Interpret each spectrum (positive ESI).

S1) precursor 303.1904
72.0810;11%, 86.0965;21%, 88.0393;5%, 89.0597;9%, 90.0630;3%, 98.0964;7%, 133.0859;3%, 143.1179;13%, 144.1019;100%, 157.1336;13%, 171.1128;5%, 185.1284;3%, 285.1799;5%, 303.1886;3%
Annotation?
Likely formula C14H26N2O5 ([M+H]+, ion C14H27N2O5+). Retention time: 1.5 min.
Assigned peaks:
- 303.1886: precursor
- 285.1799: C14H25N2O4+
- 171.1128: C8H15N2O2+
- 157.1336: C8H17N2O+
- 144.1019: C7H14NO2+
- 143.1179: C7H15N2O+
- 98.0964: C6H12N+
- 89.0597: C4H9O2+
- 88.0393: C3H6NO2+
- 86.0965: C5H12N+
- 72.0810: C4H10N+

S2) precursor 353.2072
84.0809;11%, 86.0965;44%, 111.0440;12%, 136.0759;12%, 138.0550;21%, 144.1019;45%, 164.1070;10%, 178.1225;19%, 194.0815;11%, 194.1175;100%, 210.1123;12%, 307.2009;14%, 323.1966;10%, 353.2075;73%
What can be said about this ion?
Likely formula C18H28N2O5 ([M+H]+, ion C18H29N2O5+). Class: Carboxylic acids and derivatives. Retention time: 1.4 min.
Assigned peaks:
- 353.2075: precursor
- 323.1966: C17H27N2O4+
- 307.2009: C17H27N2O3+
- 210.1123: C11H16NO3+
- 194.1175: C11H16NO2+
- 194.0815: C10H12NO3+
- 178.1225: C11H16NO+
- 164.1070: C10H14NO+
- 144.1019: C7H14NO2+
- 138.0550: C7H8NO2+
- 136.0759: C8H10NO+
- 111.0440: C6H7O2+
- 86.0965: C5H12N+
- 84.0809: C5H10N+

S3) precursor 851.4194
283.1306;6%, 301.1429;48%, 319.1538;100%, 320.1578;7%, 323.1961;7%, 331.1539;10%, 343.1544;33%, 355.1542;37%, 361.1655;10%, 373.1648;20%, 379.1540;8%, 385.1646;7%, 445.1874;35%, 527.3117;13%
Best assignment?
No annotation. Retention time: 1.3 min.

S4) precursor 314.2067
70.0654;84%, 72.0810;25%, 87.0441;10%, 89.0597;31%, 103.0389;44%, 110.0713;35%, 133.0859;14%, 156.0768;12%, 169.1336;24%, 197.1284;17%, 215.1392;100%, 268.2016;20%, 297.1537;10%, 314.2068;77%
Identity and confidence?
Likely formula C15H27N3O4 ([M+H]+, ion C15H28N3O4+). Retention time: 0.9 min.
Assigned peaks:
- 314.2068: precursor
- 268.2016: C14H26N3O2+
- 215.1392: C10H19N2O3+
- 197.1284: C10H17N2O2+
- 169.1336: C9H17N2O+
- 156.0768: C6H10N3O2+
- 110.0713: C5H8N3+
- 103.0389: C4H7O3+
- 87.0441: C4H7O2+
- 72.0810: C4H10N+
- 70.0654: C4H8N+

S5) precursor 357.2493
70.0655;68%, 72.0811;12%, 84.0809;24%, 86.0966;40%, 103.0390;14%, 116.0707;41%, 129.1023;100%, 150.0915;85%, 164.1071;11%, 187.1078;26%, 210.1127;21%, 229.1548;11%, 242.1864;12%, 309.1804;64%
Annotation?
Likely formula C17H32N4O4 ([M+H]+, ion C17H33N4O4+). Retention time: 1.0 min.
Assigned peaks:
- 242.1864: C12H24N3O2+
- 229.1548: C11H21N2O3+
- 210.1127: C11H16NO3+
- 187.1078: C8H15N2O3+
- 164.1071: C10H14NO+
- 150.0915: C9H12NO+
- 129.1023: C6H13N2O+
- 116.0707: C5H10NO2+
- 103.0390: C4H7O3+
- 86.0966: C5H12N+
- 84.0809: C5H10N+
- 72.0811: C4H10N+
- 70.0655: C4H8N+

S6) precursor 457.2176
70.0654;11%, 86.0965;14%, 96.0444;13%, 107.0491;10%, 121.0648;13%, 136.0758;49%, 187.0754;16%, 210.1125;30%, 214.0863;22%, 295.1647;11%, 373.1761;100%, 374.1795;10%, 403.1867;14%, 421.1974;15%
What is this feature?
Likely formula C21H32N2O9 ([M+H]+, ion C21H33N2O9+). Class: Carboxylic acids and derivatives. Retention time: 1.2 min.
Assigned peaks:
- 421.1974: C21H29N2O7+
- 403.1867: C21H27N2O6+
- 373.1761: C20H25N2O5+
- 295.1647: C15H23N2O4+
- 214.0863: C13H12NO2+
- 210.1125: C11H16NO3+
- 187.0754: C12H11O2+
- 136.0758: C8H10NO+
- 121.0648: C8H9O+
- 107.0491: C7H7O+
- 96.0444: C5H6NO+
- 86.0965: C5H12N+
- 70.0654: C4H8N+

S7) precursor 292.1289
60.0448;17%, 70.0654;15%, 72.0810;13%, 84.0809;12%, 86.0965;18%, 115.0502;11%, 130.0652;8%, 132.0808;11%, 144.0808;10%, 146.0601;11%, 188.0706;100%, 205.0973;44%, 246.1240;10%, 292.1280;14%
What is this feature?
The ion is C14H18N3O4+. Class: Carboxylic acids and derivatives. Retention time: 1.1 min.
Assigned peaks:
- 292.1280: precursor
- 246.1240: C13H16N3O2+
- 205.0973: C11H13N2O2+
- 188.0706: C11H10NO2+
- 146.0601: C9H8NO+
- 144.0808: C10H10N+
- 132.0808: C9H10N+
- 130.0652: C9H8N+
- 115.0502: C4H7N2O2+
- 86.0965: C5H12N+
- 84.0809: C5H10N+
- 72.0810: C4H10N+
- 70.0654: C4H8N+
- 60.0448: C2H6NO+

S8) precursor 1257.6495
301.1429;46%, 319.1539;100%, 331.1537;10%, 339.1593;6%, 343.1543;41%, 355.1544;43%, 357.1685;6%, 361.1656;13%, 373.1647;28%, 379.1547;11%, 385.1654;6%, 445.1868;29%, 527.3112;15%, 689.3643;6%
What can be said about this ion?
Not annotated. Retention time: 1.3 min.

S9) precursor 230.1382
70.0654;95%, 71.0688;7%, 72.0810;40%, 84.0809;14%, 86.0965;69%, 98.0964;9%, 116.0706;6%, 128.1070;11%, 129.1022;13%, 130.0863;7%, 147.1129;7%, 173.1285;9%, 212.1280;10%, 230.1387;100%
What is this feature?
The ion is C11H20NO4+. Class: Carboxylic acids and derivatives. Retention time: 1.4 min.
Assigned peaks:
- 230.1387: precursor
- 212.1280: C11H18NO3+
- 130.0863: C6H12NO2+
- 128.1070: C7H14NO+
- 116.0706: C5H10NO2+
- 98.0964: C6H12N+
- 86.0965: C5H12N+
- 84.0809: C5H10N+
- 72.0810: C4H10N+
- 70.0654: C4H8N+

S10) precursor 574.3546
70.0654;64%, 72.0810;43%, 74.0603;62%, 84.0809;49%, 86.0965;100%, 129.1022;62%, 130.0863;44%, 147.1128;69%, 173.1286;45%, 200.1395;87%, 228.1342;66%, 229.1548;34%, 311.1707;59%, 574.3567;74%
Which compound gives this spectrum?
Likely formula C25H47N7O8 ([M+H]+, ion C25H48N7O8+). Class: Carboxylic acids and derivatives. Retention time: 1.0 min.
Assigned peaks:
- 574.3567: precursor
- 229.1548: C11H21N2O3+
- 228.1342: C10H18N3O3+
- 200.1395: C9H18N3O2+
- 173.1286: C8H17N2O2+
- 147.1128: C6H15N2O2+
- 130.0863: C6H12NO2+
- 129.1022: C6H13N2O+
- 86.0965: C5H12N+
- 84.0809: C5H10N+
- 74.0603: C3H8NO+
- 72.0810: C4H10N+
- 70.0654: C4H8N+

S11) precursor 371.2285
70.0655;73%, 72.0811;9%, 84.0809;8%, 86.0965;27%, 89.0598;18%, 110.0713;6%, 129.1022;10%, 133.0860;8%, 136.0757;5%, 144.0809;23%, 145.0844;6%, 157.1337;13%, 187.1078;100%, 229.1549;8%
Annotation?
Likely formula C17H30N4O5 ([M+H]+, ion C17H31N4O5+). Class: Polypeptides. Retention time: 1.0 min.
Assigned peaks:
- 229.1549: C11H21N2O3+
- 187.1078: C8H15N2O3+
- 157.1337: C8H17N2O+
- 144.0809: C10H10N+
- 136.0757: C8H10NO+
- 129.1022: C6H13N2O+
- 110.0713: C5H8N3+
- 86.0965: C5H12N+
- 84.0809: C5H10N+
- 72.0811: C4H10N+
- 70.0655: C4H8N+

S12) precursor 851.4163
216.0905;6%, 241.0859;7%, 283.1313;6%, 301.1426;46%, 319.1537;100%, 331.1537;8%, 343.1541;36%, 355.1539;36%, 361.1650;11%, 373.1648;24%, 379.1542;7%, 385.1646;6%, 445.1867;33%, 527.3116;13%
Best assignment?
Unknown. Retention time: 1.8 min.

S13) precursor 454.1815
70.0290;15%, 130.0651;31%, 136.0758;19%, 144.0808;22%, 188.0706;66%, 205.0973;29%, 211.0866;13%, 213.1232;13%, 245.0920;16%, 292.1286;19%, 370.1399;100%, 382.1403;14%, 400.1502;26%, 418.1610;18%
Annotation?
Likely formula C20H27N3O9 ([M+H]+, ion C20H28N3O9+). Retention time: 1.1 min.
Ranked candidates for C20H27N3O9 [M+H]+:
- O=C(O)C(Cc1c[nH]c2ccccc12)NC(=O)C(CO)NCC(=O)C(O)C(O)C(O)CO (in silico), p=11%
- O=C(O)C(Cc1c[nH]c2ccccc12)NC(=O)C(CO)NCC1(O)OC(CO)C(O)C1O (in silico), p=3%
- something else, p=86%
Assigned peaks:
- 418.1610: C20H24N3O7+
- 400.1502: C20H22N3O6+
- 382.1403: C20H20N3O5+
- 370.1399: C19H20N3O5+
- 292.1286: C14H18N3O4+
- 245.0920: C13H13N2O3+
- 213.1232: C10H17N2O3+
- 211.0866: C13H11N2O+
- 205.0973: C11H13N2O2+
- 188.0706: C11H10NO2+
- 144.0808: C10H10N+
- 136.0758: C8H10NO+
- 130.0651: C9H8N+
- 70.0290: C3H4NO+

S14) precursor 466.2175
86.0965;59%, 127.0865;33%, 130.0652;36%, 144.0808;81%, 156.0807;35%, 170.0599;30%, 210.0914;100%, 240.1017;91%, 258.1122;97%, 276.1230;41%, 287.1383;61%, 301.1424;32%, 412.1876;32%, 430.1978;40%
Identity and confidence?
Likely formula C22H31N3O8 ([M+H]+, ion C22H32N3O8+). Class: Carboxylic acids and derivatives. Retention time: 1.8 min.
Assigned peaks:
- 430.1978: C22H28N3O6+
- 412.1876: C22H26N3O5+
- 301.1424: C18H21O4+
- 287.1383: C16H19N2O3+
- 276.1230: C15H18NO4+
- 258.1122: C15H16NO3+
- 240.1017: C15H14NO2+
- 210.0914: C14H12NO+
- 170.0599: C11H8NO+
- 156.0807: C11H10N+
- 144.0808: C10H10N+
- 130.0652: C9H8N+
- 127.0865: C6H11N2O+
- 86.0965: C5H12N+

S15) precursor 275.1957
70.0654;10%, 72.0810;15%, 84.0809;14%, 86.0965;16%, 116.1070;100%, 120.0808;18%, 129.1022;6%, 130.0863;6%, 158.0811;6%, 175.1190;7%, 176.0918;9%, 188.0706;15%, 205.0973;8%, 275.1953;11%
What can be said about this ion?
Likely formula C13H26N2O4 ([M+H]+, ion C13H27N2O4+). Class: Carboxylic acids and derivatives. Retention time: 1.1 min.
Assigned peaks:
- 275.1953: precursor
- 176.0918: C7H14NO4+
- 158.0811: C7H12NO3+
- 130.0863: C6H12NO2+
- 129.1022: C6H13N2O+
- 120.0808: C8H10N+
- 116.1070: C6H14NO+
- 86.0965: C5H12N+
- 84.0809: C5H10N+
- 72.0810: C4H10N+
- 70.0654: C4H8N+

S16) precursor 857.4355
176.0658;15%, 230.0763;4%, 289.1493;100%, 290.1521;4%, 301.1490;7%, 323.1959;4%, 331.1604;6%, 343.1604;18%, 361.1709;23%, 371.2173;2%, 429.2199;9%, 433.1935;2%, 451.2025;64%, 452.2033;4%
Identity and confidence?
No confident match or formula. Retention time: 1.6 min.

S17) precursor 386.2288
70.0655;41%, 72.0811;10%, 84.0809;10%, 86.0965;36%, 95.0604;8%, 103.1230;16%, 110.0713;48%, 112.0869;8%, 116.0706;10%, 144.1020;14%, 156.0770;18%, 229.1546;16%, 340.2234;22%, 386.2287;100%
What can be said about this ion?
Likely formula C18H31N3O6 ([M+H]+, ion C18H32N3O6+). Retention time: 1.1 min.
Assigned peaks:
- 386.2287: precursor
- 340.2234: C17H30N3O4+
- 229.1546: C11H21N2O3+
- 156.0770: C6H10N3O2+
- 144.1020: C7H14NO2+
- 116.0706: C5H10NO2+
- 112.0869: C5H10N3+
- 110.0713: C5H8N3+
- 103.1230: C5H15N2+
- 95.0604: C5H7N2+
- 86.0965: C5H12N+
- 84.0809: C5H10N+
- 72.0811: C4H10N+
- 70.0655: C4H8N+

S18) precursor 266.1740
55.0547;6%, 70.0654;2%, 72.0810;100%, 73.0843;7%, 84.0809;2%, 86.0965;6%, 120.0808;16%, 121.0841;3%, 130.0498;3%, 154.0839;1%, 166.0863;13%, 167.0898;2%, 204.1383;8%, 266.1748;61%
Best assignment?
The ion is C15H24NO3+. Retention time: 1.6 min.
Ranked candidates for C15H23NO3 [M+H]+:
- oxprenolol, C=CCOc1ccccc1OCC(O)CNC(C)C, p=21%
- something else, p=79%
Assigned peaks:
- 266.1748: precursor
- 204.1383: C13H18NO+
- 166.0863: C9H12NO2+
- 120.0808: C8H10N+
- 86.0965: C5H12N+
- 72.0810: C4H10N+
- 55.0547: C4H7+

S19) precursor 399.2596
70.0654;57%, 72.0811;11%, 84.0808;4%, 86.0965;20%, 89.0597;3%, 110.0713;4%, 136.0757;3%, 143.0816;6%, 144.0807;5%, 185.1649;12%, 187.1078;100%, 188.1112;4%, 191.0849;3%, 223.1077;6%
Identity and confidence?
Likely formula C19H34N4O5 ([M+H]+, ion C19H35N4O5+). Class: Polypeptides. Retention time: 1.1 min.
Ranked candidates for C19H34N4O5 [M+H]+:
- CC(C)CC(N)C(=O)NC(C(=O)N1CCCC1C(=O)NC(C)C(=O)O)C(C)C (in silico), p=6%
- CCC(C)C(N)C(=O)NC(C(=O)N1CCCC1C(=O)NC(C)C(=O)O)C(C)C (in silico), p=4%
- CCC(C)C(NC(=O)C(N)C(C)C)C(=O)N1CCCC1C(=O)NC(C)C(=O)O (in silico), p=4%
- something else, p=86%
Assigned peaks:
- 223.1077: C11H15N2O3+
- 187.1078: C8H15N2O3+
- 185.1649: C10H21N2O+
- 144.0807: C10H10N+
- 143.0816: C6H11N2O2+
- 86.0965: C5H12N+
- 72.0811: C4H10N+
- 70.0654: C4H8N+

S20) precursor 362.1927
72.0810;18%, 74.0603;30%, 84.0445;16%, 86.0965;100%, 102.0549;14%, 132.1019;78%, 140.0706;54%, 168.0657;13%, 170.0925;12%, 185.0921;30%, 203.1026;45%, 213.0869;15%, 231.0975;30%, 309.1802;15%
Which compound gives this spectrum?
Likely formula C15H27N3O7 ([M+H]+, ion C15H28N3O7+). Retention time: 0.9 min.
Assigned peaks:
- 231.0975: C9H15N2O5+
- 213.0869: C9H13N2O4+
- 203.1026: C8H15N2O4+
- 185.0921: C8H13N2O3+
- 170.0925: C7H12N3O2+
- 168.0657: C8H10NO3+
- 140.0706: C7H10NO2+
- 132.1019: C6H14NO2+
- 102.0549: C4H8NO2+
- 86.0965: C5H12N+
- 84.0445: C4H6NO+
- 74.0603: C3H8NO+
- 72.0810: C4H10N+

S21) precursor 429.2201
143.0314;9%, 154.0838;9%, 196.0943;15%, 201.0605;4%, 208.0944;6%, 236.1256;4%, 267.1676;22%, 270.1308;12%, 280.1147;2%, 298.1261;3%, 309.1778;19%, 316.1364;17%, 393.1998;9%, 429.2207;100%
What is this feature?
Likely formula C18H34N2O8 ([M+Na]+, ion C18H34N2NaO8+). Class: Carboxylic acids and derivatives. Retention time: 1.8 min.
Assigned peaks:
- 429.2207: precursor
- 316.1364: C12H23NNaO7+
- 309.1778: C14H26N2NaO4+
- 298.1261: C12H21NNaO6+
- 280.1147: C12H19NNaO5+
- 270.1308: C11H21NNaO5+
- 267.1676: C12H24N2NaO3+
- 236.1256: C11H19NNaO3+
- 208.0944: C9H15NNaO3+
- 201.0605: C5H13O8+
- 196.0943: C8H15NNaO3+
- 154.0838: C6H13NNaO2+
- 143.0314: C4H8NaO4+

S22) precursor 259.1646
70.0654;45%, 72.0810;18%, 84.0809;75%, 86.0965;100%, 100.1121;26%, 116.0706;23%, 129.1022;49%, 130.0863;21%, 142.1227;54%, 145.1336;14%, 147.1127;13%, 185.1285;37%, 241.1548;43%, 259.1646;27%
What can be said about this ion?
Likely formula C12H22N2O4 ([M+H]+, ion C12H23N2O4+). Retention time: 1.5 min.
Assigned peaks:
- 259.1646: precursor
- 241.1548: C12H21N2O3+
- 185.1285: C9H17N2O2+
- 147.1127: C6H15N2O2+
- 145.1336: C7H17N2O+
- 142.1227: C8H16NO+
- 130.0863: C6H12NO2+
- 129.1022: C6H13N2O+
- 116.0706: C5H10NO2+
- 100.1121: C6H14N+
- 86.0965: C5H12N+
- 84.0809: C5H10N+
- 72.0810: C4H10N+
- 70.0654: C4H8N+

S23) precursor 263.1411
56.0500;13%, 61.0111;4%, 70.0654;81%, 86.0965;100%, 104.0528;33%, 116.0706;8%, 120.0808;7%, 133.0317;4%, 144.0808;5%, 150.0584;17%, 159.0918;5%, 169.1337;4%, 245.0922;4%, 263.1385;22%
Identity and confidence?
The ion is C11H23N2O3S+. Class: Carboxylic acids and derivatives. Retention time: 0.9 min.
Assigned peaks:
- 169.1337: C9H17N2O+
- 159.0918: C10H11N2+
- 150.0584: C5H12NO2S+
- 144.0808: C10H10N+
- 120.0808: C8H10N+
- 116.0706: C5H10NO2+
- 104.0528: C4H10NS+
- 86.0965: C5H12N+
- 70.0654: C4H8N+
- 56.0500: C3H6N+

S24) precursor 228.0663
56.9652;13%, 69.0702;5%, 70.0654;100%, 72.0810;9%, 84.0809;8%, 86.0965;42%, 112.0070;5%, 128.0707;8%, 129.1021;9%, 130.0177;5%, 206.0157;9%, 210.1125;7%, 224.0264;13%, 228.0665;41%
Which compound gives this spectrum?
Likely formula C8H15NO3S ([M+Na]+, ion C8H15NNaO3S+). Class: Carboxylic acids and derivatives. This ion alone may not settle the call. Retention time: 1.7 min.
Assigned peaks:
- 228.0665: precursor
- 128.0707: C6H10NO2+
- 112.0070: CH6NO3S+
- 86.0965: C5H12N+
- 84.0809: C5H10N+
- 72.0810: C4H10N+
- 70.0654: C4H8N+
- 69.0702: C5H9+

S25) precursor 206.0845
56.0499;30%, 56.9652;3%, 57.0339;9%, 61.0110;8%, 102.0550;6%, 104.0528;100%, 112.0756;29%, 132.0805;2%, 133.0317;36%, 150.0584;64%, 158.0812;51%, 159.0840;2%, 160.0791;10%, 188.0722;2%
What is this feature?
[M+H]+ of C8H15NO3S; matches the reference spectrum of N(C(=O)CC)C(CCSC)C(=O)O. Retention time: 1.7 min.
Assigned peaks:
- 160.0791: C7H14NOS+
- 158.0812: C7H12NO3+
- 150.0584: C5H12NO2S+ from *NC(CCSC)C(=O)O
- 133.0317: C5H9O2S+ from *C(CCSC)C(=O)O
- 112.0756: C6H10NO+
- 104.0528: C4H10NS+
- 102.0550: C4H8NO2+
- 61.0110: C2H5S+
- 57.0339: C3H5O+
- 56.0499: C3H6N+

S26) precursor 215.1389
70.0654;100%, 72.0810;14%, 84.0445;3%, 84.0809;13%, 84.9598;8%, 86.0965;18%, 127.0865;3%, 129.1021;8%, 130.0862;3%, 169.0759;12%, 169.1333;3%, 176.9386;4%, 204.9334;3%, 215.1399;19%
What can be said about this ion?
The ion is C10H19N2O3+. Class: Carboxylic acids and derivatives. Retention time: 1.6 min.
Assigned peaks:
- 215.1399: precursor
- 129.1021: C6H13N2O+
- 86.0965: C5H12N+
- 84.0809: C5H10N+
- 72.0810: C4H10N+
- 70.0654: C4H8N+

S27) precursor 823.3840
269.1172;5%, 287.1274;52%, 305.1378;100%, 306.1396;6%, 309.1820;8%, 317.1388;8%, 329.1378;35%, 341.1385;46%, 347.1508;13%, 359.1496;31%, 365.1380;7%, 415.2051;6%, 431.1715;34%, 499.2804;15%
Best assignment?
No annotation. Retention time: 0.9 min.

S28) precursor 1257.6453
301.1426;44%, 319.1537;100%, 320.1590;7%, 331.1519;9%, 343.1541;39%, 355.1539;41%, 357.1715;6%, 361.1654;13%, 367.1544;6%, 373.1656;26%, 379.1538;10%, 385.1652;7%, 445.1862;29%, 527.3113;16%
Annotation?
No confident match or formula. Retention time: 1.8 min.

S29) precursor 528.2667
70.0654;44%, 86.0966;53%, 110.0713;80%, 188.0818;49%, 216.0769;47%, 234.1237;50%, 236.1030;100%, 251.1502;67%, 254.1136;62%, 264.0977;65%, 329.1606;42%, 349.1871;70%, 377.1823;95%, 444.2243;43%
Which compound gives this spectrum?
Likely formula C23H37N5O9 ([M+H]+, ion C23H38N5O9+). Retention time: 1.0 min.
Ranked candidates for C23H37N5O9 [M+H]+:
- CC(C)CC(NC(=O)C(Cc1cnc[nH]1)NCC(=O)C(O)C(O)C(O)CO)C(=O)N1CCCC1C(=O)O (in silico), p=15%
- CCC(C)C(NC(=O)C(Cc1cnc[nH]1)NCC(=O)C(O)C(O)C(O)CO)C(=O)N1CCCC1C(=O)O (in silico), p=5%
- something else, p=80%
Assigned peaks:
- 329.1606: C16H25O7+
- 264.0977: C12H14N3O4+
- 254.1136: C11H16N3O4+
- 251.1502: C12H19N4O2+
- 236.1030: C11H14N3O3+
- 234.1237: C12H16N3O2+
- 216.0769: C11H10N3O2+
- 188.0818: C10H10N3O+
- 110.0713: C5H8N3+
- 86.0966: C5H12N+
- 70.0654: C4H8N+

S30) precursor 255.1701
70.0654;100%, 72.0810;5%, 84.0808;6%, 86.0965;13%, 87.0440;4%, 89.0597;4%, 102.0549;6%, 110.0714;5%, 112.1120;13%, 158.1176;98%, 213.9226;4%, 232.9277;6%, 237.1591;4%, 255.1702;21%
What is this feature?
Tentative composition C13H23N2O3+. Retention time: 1.8 min.
Assigned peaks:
- 255.1702: precursor
- 237.1591: C13H21N2O2+
- 158.1176: C8H16NO2+
- 112.1120: C7H14N+
- 102.0549: C4H8NO2+
- 87.0440: C4H7O2+
- 86.0965: C5H12N+
- 84.0808: C5H10N+
- 72.0810: C4H10N+
- 70.0654: C4H8N+

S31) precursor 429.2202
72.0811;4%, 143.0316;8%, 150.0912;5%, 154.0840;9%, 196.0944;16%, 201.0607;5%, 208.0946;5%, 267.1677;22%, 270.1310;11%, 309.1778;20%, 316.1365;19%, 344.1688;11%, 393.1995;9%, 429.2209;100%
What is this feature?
Likely formula C18H34N2O8 ([M+Na]+, ion C18H34N2NaO8+). Class: Carboxylic acids and derivatives. Retention time: 1.3 min.
Assigned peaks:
- 429.2209: precursor
- 316.1365: C12H23NNaO7+
- 309.1778: C14H26N2NaO4+
- 270.1310: C11H21NNaO5+
- 267.1677: C12H24N2NaO3+
- 208.0946: C9H15NNaO3+
- 201.0607: C5H13O8+
- 196.0944: C8H15NNaO3+
- 154.0840: C6H13NNaO2+
- 150.0912: C9H12NO+
- 143.0316: C4H8NaO4+
- 72.0811: C4H10N+

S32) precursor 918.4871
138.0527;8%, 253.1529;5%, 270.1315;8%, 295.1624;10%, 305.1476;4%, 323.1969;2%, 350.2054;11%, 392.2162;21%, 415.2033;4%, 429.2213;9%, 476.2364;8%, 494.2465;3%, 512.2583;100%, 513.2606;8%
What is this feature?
Not annotated. Retention time: 1.3 min.

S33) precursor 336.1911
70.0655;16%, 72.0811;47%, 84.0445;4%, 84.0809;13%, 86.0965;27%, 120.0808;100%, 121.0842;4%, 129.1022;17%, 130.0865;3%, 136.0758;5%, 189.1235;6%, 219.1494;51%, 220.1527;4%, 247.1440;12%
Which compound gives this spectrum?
Likely formula C17H25N3O4 ([M+H]+, ion C17H26N3O4+). Retention time: 1.2 min.
Ranked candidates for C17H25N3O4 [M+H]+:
- Phe-Val-Ala, CC(NC(=O)C(NC(=O)C(N)Cc1ccccc1)C(C)C)C(=O)O, p=45%
- Phe-Ala-Val, CC(NC(=O)C(N)Cc1ccccc1)C(=O)NC(C(=O)O)C(C)C, p=8%
- something else, p=47%
Assigned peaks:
- 247.1440: C14H19N2O2+
- 219.1494: C13H19N2O+
- 189.1235: C8H17N2O3+
- 136.0758: C8H10NO+
- 129.1022: C6H13N2O+
- 120.0808: C8H10N+
- 86.0965: C5H12N+
- 84.0809: C5H10N+
- 84.0445: C4H6NO+
- 72.0811: C4H10N+
- 70.0655: C4H8N+

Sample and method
Sample origin: Homo sapiens
MS platform: Q Exactive
Study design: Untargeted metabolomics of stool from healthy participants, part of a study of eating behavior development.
Material: stool
Method: C18 RP-UHPLC, Q Exactive, positive mode
Clinical group: healthy
Extract: ethanol-water (9:1)
Project: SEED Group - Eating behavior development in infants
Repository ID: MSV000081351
